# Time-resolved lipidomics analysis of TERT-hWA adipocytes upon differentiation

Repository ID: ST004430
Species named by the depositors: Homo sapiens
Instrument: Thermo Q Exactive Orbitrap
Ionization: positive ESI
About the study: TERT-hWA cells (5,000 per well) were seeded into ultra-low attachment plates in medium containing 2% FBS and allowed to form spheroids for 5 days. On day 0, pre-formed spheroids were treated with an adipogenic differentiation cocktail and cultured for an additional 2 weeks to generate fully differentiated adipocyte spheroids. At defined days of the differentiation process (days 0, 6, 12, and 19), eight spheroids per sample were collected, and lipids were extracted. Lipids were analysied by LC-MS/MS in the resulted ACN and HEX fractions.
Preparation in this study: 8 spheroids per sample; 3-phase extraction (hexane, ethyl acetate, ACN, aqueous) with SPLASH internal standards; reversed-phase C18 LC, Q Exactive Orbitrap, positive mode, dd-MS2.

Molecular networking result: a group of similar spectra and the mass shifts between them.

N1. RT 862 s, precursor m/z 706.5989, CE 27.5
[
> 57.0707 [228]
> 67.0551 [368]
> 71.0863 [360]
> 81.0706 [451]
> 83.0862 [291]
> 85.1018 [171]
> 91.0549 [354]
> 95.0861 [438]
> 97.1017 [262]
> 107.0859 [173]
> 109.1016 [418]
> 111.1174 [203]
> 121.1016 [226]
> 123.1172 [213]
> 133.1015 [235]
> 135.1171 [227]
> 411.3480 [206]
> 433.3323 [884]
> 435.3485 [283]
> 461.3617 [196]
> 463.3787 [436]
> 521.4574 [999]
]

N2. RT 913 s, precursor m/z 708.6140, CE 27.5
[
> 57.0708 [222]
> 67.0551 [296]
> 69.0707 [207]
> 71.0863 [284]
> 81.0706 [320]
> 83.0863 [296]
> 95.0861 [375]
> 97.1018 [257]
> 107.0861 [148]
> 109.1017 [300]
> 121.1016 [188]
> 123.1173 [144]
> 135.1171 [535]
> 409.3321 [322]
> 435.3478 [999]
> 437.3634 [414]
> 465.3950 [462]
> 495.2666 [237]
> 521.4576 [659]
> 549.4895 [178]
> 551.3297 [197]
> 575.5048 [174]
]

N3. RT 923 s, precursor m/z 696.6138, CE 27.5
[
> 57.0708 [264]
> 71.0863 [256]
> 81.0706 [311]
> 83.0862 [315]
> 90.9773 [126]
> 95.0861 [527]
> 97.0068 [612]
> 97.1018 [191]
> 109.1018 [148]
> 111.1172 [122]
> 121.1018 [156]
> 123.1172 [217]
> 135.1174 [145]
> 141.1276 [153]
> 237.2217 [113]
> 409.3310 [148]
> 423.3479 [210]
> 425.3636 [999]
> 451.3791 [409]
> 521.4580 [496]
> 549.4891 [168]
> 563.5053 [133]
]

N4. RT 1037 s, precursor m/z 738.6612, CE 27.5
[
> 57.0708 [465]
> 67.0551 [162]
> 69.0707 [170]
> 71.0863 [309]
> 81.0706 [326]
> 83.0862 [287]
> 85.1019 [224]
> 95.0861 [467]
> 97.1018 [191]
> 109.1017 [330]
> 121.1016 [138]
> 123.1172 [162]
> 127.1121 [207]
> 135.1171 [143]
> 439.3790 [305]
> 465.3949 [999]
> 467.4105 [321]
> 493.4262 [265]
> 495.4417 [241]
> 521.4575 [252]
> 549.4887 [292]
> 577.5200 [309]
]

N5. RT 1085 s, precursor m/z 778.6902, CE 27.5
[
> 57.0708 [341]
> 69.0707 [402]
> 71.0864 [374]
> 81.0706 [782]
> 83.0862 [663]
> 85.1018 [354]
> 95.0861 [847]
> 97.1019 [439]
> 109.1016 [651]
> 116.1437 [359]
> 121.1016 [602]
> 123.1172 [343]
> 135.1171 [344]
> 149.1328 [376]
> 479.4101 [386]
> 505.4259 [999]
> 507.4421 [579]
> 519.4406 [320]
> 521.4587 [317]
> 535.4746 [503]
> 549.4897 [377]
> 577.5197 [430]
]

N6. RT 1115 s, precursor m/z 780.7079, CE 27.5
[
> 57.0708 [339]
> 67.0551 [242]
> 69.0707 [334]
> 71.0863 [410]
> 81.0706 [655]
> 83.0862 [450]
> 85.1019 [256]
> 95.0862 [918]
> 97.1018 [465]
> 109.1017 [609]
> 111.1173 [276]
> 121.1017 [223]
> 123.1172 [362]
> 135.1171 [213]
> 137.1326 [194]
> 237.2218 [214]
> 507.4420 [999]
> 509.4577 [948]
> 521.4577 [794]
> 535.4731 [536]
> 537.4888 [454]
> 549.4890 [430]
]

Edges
N6 = N4 +C3H6 (42.0467)
N6 = N2 +C5H12 (72.0939)
N6 = N3 +C6H12 (84.0941)
N5 = N4 +C3H4 (40.0290)
N2 = N1 +H2 (2.0151)

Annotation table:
N6: Lipid: TG 45:1 (C48H90O6, [M+NH4]+).
N4: [M+NH4]+ of TG 42:1, C45H84O6 (rule-based lipid annotation). Sum composition; the individual chains are not resolved.
N2: Lipid: TG 40:2 (C43H78O6, [M+NH4]+).
N3: Fragment formulas: 425.3636 C26H49O4+, 95.0861 C7H11+. Level 3: TG 39:1 | C42H78O6 | [M+NH4]+. Sum composition; the individual chains are not resolved.
N5: Composition C48H92NO6+; not identified further. Class: Glycerolipids.
N1: Lipid: TG 40:3 (C43H76O6, [M+NH4]+). Only the total of carbons and double bonds is known.
